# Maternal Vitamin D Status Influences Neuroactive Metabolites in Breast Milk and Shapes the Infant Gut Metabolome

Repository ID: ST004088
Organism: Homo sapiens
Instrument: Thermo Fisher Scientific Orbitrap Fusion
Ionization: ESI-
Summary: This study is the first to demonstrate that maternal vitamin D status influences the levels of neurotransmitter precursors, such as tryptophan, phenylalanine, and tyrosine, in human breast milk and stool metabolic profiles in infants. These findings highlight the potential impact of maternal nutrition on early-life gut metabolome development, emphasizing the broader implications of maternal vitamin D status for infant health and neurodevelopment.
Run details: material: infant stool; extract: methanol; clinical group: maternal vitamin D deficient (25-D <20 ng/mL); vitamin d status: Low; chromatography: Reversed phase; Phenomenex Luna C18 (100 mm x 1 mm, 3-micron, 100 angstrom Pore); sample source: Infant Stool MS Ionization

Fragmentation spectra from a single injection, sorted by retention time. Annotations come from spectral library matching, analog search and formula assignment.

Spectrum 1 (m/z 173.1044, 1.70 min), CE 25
low: 156.078 130.087 111.081 99.925 89.024 | mid: 173.104 [C6H13N4O2- (precursor)] | high: 131.082 [C5H11N2O2- (loss of CH2N2)]
Call: Ion C6H13N4O2-, likely [M-H]- of C6H14N4O2; structure open. Likely class: Carboxylic acids and derivatives.
Possible structures for C6H14N4O2 [M-H]- (probability): Arginine, NC(N)=NCCCC(N)C(=O)O (0.45); 3-amino-5-(diaminomethylideneamino)pentanoic acid, N=C(N)NCCC(N)CC(=O)O (0.04); 2-amino-4-[carbamimidoyl(methyl)amino]butanoic acid, CN(CCC(N)C(=O)O)C(=N)N (0.03); none of these (0.48)

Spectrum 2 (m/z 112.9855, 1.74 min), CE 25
low: 93.865 88.937 | mid: 112.985 [C2F3O2- (precursor)] 84.990 [CF3O- (loss of CO)] | high: 68.995 [CF3- (loss of CO2)]
Call: Ion C2F3O2-, likely [M-H]- of C2HF3O2; structure open.
Possible structures for C2HF3O2 [M-H]- (probability): Trifluoroacetic acid, O=C(O)C(F)(F)F (0.48); 2,2-difluoro-2-hydroxyacetyl fluoride, O=C(F)C(O)(F)F (0.13); fluoro 2,2-difluoroacetate, O=C(OF)C(F)F (0.03); none of these (0.36)

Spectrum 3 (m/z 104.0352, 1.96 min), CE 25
mid: 83.062 76.885 | high: 104.035 [C3H6NO3- (precursor)] 74.024 [C2H4NO2- (loss of CH2O)] 59.013 [C2H3O2- (loss of CH3NO)]
Call: Ion C3H6NO3-, likely [M-H]- of C3H7NO3; structure open.
Possible structures for C3H7NO3 [M-H]- (probability): SERINE, NC(CO)C(=O)O (0.30); N,2-dihydroxy-N-methylacetamide, CN(O)C(=O)CO (in silico) (0.04); none of these (0.66)

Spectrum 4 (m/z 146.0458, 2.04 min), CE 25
high: 146.046 [C5H8NO4- (precursor)] 128.035 [C5H6NO3- (loss of H2O)] 102.056 [C4H8NO2- (loss of CO2)]
Call: glutamic acid, NC(CCC(=O)O)C(=O)O; C5H9NO4, [M-H]-. No standard was run. Likely class: Carboxylic acids and derivatives.
Possible structures for C5H9NO4 [M-H]- (probability): glutamic acid, NC(CCC(=O)O)C(=O)O (0.96); none of these (0.04)

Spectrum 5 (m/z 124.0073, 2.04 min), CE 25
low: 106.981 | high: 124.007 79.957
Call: Taurine, NCCS(=O)(=O)O; C2H7NO3S, [M-H]-. No standard was run. Likely class: Organic sulfonic acids and derivatives.
Possible structures for C2H7NO3S [M-H]- (probability): Taurine, NCCS(=O)(=O)O (0.93); none of these (0.07)

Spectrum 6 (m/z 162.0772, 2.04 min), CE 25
low: 143.035 116.072 99.045 88.040 85.029 [C4H5O2- (loss of C2H7NO2)] 83.050 80.050 72.009 71.050 57.034 | mid: 100.040 [C4H6NO2- (loss of C2H6O2)] 87.045 [C4H7O2- (loss of C2H5NO2)] 74.024 [C2H4NO2- (loss of C4H8O2)] 71.014 [C3H3O2- (loss of C3H9NO2)] | high: 162.077 [C6H12NO4- (precursor)] 144.067 [C6H10NO3- (loss of H2O)] 126.056 [C6H8NO2- (loss of 2 H2O)] 82.066 [C5H8N- (loss of CH4O4)] 73.029 [C3H5O2- (loss of C3H7NO2)]
Call: The ion is C6H12NO4-.

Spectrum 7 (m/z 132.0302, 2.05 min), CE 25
low: 112.135 102.923 87.045 71.015 69.996 | mid: 114.019 [C4H4NO3- (loss of H2O)] 71.013 [C3H3O2- (loss of CH3NO2)] | high: 132.030 [C4H6NO4- (precursor)] 115.003 [C4H3O4- (loss of NH3)] 88.040 [C3H6NO2- (loss of CO2)]
Call: Aspartic acid, NC(CC(=O)O)C(=O)O; C4H7NO4, [M-H]-. No standard was run. Likely class: Carboxylic acids and derivatives.
Possible structures for C4H7NO4 [M-H]- (probability): Aspartic acid, NC(CC(=O)O)C(=O)O (0.97); none of these (0.03)

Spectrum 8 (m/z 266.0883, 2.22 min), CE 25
low: 220.083 202.108 202.101 58.029 [C2H4NO-] | mid: 142.051 [C6H8NO3-] 83.013 [C4H3O2-] 71.013 [C3H3O2-] | high: 202.079 119.035 [C4H7O4-] 101.024 [C4H5O3-] 100.040 [C4H6NO2-] 89.024 [C3H5O3-] 59.013 [C2H3O2-]
Call: C8H15NO6, seen as [M+HCOO]-. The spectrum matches N-acetylglucosamine, CC(=O)NC1C(O)OC(CO)C(O)C1O (MSI level 2). Ambiguous: N-Acetyl-D-Mannosamine (CC(=O)NC(C=O)C(O)C(O)C(O)CO) fits too. (Organooxygen compounds)

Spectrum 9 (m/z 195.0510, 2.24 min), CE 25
mid: 165.132 51.998 | high: 195.051 [C6H11O7- (precursor)] 150.936 130.993 124.155 89.024 [C3H5O3-] 76.044 75.008 [C2H3O3-] 71.013 [C3H3O2-] 59.013 [C2H3O2-]
Call: The ion is C6H11O7-.

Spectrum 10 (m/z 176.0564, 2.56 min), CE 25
mid: 176.056 [C6H10NO5- (precursor)] 118.966 114.056 [C5H8NO2- (loss of CH2O3)] 72.009 [C2H2NO2-] | high: 158.046 [C6H8NO4- (loss of H2O)] 146.961
Call: The ion is C6H10NO5-. Likely class: Carboxylic acids and derivatives.

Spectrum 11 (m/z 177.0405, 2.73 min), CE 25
low: 93.931 85.029 [C4H5O2- (loss of C2H4O4)] | mid: 177.040 [C6H9O6- (precursor)] 129.019 [C5H5O4- (loss of CH4O2)] 59.013 [C2H3O2- acetate or sugar cross-ring ion] 57.034 [C3H5O-] | high: 87.008 [C3H3O3- (loss of C3H6O3)]
Call: C6H10O6, seen as [M-H]-. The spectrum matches 2-keto-3-deoxy-d-gluconic acid, O=C(O)C(=O)CC(O)C(O)CO (MSI level 2). A positional isomer or stereoisomer could give the same spectrum.

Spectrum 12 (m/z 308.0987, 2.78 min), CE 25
low: 101.024 [C4H5O3-] | mid: 308.099 [C11H18NO9- (precursor)] 170.046 [C7H8NO4-] 98.061 [C5H8NO-] | high: 87.008 [C3H3O3-]
Call: Level 2: N-acetylneuraminate | C11H19NO9 | [M-H]- | OC(=O)C1(O)CC(O)C(N=C(C)O)C(C(O)C(O)CO)O1 Could also be Aceneuramic acid (CC(=O)NC(C(O)CC(=O)C(=O)O)C(O)C(O)C(O)CO). Belongs to Organic oxygen compounds / Organooxygen compounds.
